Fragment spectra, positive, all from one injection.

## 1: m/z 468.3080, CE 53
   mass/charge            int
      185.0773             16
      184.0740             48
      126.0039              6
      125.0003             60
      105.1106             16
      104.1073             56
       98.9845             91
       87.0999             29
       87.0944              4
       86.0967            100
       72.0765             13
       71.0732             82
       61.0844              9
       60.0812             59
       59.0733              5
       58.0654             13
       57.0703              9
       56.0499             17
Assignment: Level 3: LPC 14:0 | C22H46NO7P | [M+H]+. Eluted at 558 s.

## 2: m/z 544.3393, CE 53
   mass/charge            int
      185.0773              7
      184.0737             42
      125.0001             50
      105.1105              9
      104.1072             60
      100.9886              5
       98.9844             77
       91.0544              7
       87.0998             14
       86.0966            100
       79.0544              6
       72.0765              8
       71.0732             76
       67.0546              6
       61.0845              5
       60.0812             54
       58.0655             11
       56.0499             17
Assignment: Level 3: LPC 20:4 | C28H50NO7P | [M+H]+. The chain is known only by its carbons and double bonds. Eluted at 547 s.

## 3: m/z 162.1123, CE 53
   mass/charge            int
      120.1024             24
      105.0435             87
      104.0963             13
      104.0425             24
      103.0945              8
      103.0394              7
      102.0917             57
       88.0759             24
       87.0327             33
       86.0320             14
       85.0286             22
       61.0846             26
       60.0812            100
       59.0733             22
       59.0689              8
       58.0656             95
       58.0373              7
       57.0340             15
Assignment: Ion formula C7H16NO3+; adduct and structure open. Likely class: Organonitrogen compounds. Estimated probability 1.00. Eluted at 574 s.

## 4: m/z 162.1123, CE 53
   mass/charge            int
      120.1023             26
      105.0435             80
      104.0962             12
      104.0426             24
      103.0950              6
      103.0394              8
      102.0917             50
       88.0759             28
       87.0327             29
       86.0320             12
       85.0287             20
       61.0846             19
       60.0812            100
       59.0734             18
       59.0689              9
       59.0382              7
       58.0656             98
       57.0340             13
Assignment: Ion formula C7H16NO3+; adduct and structure open. Likely class: Organonitrogen compounds. Estimated probability 1.00. Eluted at 574 s.

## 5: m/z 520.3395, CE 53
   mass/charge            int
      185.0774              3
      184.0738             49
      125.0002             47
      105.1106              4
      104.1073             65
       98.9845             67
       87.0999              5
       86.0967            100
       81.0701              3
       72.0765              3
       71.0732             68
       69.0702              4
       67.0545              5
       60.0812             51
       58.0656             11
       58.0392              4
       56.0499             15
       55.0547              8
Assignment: [M+H]+ of LPC 18:2, C26H50NO7P (rule-based lipid annotation). Eluted at 554 s.

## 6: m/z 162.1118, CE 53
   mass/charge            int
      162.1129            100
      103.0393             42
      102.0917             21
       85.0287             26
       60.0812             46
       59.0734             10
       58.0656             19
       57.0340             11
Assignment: Ion formula C7H16NO3+; adduct and structure open. Likely class: Organonitrogen compounds. Estimated probability 1.00. Eluted at 580 s.

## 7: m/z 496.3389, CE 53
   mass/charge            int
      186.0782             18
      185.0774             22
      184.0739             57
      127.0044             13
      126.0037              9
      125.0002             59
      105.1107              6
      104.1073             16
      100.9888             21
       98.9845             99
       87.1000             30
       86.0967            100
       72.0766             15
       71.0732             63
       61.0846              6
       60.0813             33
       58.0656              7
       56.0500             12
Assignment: lysophosphatidylcholine; LPC 16:0; C24H50NO7P; [M+H]+. Branching and the place of the chain on the backbone are not determined. Eluted at 548 s.

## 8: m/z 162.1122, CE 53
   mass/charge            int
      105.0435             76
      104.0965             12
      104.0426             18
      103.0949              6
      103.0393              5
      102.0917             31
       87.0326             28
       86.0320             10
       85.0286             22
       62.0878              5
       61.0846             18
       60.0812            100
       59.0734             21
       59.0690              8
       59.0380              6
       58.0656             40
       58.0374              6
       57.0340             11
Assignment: Ion formula C7H16NO3+; adduct and structure open. Likely class: Organonitrogen compounds. Estimated probability 1.00. Eluted at 571 s.

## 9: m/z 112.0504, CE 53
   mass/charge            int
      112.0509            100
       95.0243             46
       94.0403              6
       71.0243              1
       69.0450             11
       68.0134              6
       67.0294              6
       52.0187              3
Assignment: Cytosine, C4H5N3O, [M+H]+, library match (level 2). SMILES Nc1ccnc(=O)[nH]1. Compound class: Organoheterocyclic compounds > Diazines. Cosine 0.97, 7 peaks. Eluted at 567 s.

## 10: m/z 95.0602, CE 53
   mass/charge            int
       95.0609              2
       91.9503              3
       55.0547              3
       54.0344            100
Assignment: Ion formula C5H7N2+; adduct and structure open. Estimated probability 1.00. Eluted at 574 s.

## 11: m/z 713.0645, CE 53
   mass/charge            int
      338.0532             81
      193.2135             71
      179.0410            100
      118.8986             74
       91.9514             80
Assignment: Unknown. Eluted at 584 s.

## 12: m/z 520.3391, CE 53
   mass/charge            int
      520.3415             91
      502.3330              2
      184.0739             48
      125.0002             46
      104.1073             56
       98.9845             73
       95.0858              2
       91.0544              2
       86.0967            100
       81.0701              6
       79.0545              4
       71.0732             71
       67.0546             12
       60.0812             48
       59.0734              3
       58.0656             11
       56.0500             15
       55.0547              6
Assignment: Fragments are those of a lysophosphatidylcholine. Mass fits LPC 18:2, C26H50NO7P, as [M+H]+. Eluted at 567 s.

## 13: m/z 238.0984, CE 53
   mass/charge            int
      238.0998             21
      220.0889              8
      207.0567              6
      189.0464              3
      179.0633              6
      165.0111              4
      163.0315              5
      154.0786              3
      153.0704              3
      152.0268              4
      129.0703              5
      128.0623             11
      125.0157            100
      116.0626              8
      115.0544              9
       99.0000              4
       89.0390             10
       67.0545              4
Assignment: C13H16ClNO, seen as [M+H]+. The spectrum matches Ketamine, CNC1(c2ccccc2Cl)CCCCC1=O (MSI level 2). (Benzene and substituted derivatives). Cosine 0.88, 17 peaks. Eluted at 580 s.

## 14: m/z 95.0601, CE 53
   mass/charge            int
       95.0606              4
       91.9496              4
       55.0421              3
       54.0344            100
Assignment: Ion formula C5H7N2+; adduct and structure open. Estimated probability 1.00. Eluted at 551 s.

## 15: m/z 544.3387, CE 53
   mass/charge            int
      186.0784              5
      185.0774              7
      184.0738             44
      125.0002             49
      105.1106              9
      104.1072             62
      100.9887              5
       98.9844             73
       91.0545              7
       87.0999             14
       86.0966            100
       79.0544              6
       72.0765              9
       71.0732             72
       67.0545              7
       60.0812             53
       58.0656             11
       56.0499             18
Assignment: Lipid: LPC 20:4 (C28H50NO7P, [M+H]+). The chain is known only by its carbons and double bonds. Eluted at 547 s.

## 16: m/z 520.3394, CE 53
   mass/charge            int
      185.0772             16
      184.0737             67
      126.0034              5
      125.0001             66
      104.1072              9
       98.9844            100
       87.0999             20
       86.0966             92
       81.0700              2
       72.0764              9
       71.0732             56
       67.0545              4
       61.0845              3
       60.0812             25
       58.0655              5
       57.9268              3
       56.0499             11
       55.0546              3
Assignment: Level 3: LPC 18:2 | C26H50NO7P | [M+H]+. Double-bond position and branching are not determined. Eluted at 544 s.

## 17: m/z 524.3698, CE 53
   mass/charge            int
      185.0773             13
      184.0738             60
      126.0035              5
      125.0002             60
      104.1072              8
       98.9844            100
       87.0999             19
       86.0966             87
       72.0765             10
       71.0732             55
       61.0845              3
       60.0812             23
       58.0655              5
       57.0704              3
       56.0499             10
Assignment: lysophosphatidylcholine; LPC 18:0; C26H54NO7P; [M+H]+. Branching and the place of the chain on the backbone are not determined. Eluted at 541 s.

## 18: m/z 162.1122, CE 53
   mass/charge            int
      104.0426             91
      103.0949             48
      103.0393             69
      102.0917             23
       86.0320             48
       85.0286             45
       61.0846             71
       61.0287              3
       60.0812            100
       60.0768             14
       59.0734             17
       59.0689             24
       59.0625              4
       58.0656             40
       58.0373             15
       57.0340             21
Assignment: Ion formula C7H16NO3+; adduct and structure open. Likely class: Organonitrogen compounds. Estimated probability 1.00. Eluted at 568 s.

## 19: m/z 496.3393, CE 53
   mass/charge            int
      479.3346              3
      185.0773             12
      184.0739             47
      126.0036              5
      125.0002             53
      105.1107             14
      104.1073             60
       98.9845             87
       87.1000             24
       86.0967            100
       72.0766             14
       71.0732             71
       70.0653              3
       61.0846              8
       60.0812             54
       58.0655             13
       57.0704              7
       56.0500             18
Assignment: Level 3: LPC 16:0 | C24H50NO7P | [M+H]+. The spectrum gives chain length, not branching or attachment site. Eluted at 567 s.

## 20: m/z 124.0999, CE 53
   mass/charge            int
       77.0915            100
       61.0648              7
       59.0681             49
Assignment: No confident match or formula. Eluted at 571 s.

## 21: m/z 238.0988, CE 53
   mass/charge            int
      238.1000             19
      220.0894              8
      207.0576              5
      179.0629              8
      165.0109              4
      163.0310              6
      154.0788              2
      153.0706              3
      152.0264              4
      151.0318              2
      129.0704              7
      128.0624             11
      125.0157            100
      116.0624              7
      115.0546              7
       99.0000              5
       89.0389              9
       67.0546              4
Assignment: Level 2: Ketamine | C13H16ClNO | [M+H]+ | CNC1(c2ccccc2Cl)CCCCC1=O. Belongs to Benzenoids / Benzene and substituted derivatives. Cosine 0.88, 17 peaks. Eluted at 555 s.

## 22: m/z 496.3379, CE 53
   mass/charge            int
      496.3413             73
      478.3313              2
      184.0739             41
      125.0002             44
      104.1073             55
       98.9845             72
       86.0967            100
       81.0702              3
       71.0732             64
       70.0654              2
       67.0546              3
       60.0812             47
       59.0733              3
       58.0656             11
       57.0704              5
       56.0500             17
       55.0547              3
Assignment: Lipid: LPC 16:0 (C24H50NO7P, [M+H]+). The spectrum gives chain length, not branching or attachment site. Eluted at 580 s.

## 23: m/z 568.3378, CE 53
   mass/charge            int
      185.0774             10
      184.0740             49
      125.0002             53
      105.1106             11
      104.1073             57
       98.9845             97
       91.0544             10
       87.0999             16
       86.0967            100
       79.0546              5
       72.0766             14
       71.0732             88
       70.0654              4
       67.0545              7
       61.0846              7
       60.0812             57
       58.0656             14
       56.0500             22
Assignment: Lipid: LPC 22:6 (C30H50NO7P, [M+H]+). Eluted at 548 s.

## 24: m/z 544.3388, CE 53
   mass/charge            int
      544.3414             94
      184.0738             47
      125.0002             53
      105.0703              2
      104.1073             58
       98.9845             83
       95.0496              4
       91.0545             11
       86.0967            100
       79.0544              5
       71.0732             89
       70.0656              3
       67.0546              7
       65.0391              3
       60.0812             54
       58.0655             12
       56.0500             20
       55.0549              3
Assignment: Ion formula C28H51NO7P+; adduct and structure open. Likely class: Glycerophospholipids. Estimated probability 0.99. Eluted at 564 s.

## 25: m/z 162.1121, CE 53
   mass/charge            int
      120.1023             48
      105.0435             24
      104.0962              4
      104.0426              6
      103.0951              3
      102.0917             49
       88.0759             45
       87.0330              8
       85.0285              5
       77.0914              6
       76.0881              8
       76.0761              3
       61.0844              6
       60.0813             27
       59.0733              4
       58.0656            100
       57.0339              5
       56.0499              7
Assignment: Ion formula C7H16NO3+; adduct and structure open. Estimated probability 0.97. Eluted at 577 s.
Candidates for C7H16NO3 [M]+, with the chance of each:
acetyl-bis(2-hydroxyethyl)-methylazanium, CC(=O)[N+](C)(CCO)CCO 0.28
none of these 0.72

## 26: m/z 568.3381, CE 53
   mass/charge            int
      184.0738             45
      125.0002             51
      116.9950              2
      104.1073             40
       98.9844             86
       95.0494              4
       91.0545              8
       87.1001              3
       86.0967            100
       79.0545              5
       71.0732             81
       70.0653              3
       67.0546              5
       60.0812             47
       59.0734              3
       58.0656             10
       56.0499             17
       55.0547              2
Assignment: lysophosphatidylcholine; LPC 22:6; C30H50NO7P; [M+H]+. The chain is known only by its carbons and double bonds. Eluted at 544 s.

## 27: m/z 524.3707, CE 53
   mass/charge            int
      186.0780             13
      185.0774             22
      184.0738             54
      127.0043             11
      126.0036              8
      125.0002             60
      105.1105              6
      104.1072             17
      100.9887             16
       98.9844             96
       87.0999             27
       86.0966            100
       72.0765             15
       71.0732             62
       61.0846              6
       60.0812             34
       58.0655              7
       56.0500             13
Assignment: Fragments are those of a lysophosphatidylcholine. Mass fits LPC 18:0, C26H54NO7P, as [M+H]+. Branching and the place of the chain on the backbone are not determined. Eluted at 545 s.

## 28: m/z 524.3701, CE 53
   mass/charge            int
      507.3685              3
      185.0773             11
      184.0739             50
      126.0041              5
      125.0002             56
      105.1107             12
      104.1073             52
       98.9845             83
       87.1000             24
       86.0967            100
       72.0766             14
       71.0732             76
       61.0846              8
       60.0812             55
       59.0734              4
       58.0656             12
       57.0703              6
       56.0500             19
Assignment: Lipid: LPC 18:0 (C26H54NO7P, [M+H]+). Eluted at 564 s.

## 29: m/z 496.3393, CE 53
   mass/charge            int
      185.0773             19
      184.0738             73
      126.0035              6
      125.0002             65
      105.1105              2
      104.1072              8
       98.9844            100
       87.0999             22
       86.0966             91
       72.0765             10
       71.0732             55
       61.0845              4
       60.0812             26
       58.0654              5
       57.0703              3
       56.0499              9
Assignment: lysophosphatidylcholine; LPC 16:0; C24H50NO7P; [M+H]+. Eluted at 545 s.

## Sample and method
Sample origin: Rattus norvegicus
Acquired on: Thermo Q Exactive Orbitrap
Preparation in this study: Serum (100 µL) extracted with cold methanol/acetone/acetonitrile (1:1:1), dried, reconstituted in methanol/acetonitrile; ZIC-HILIC LC-HRMS on Q Exactive Orbitrap, data-dependent MS2, Compound Discoverer.
Time: 3 weeks treatment
Material: serum
Health: control (group housed)
Treatment: fluoxetine
Dose: 15 mg/kg/day
Project: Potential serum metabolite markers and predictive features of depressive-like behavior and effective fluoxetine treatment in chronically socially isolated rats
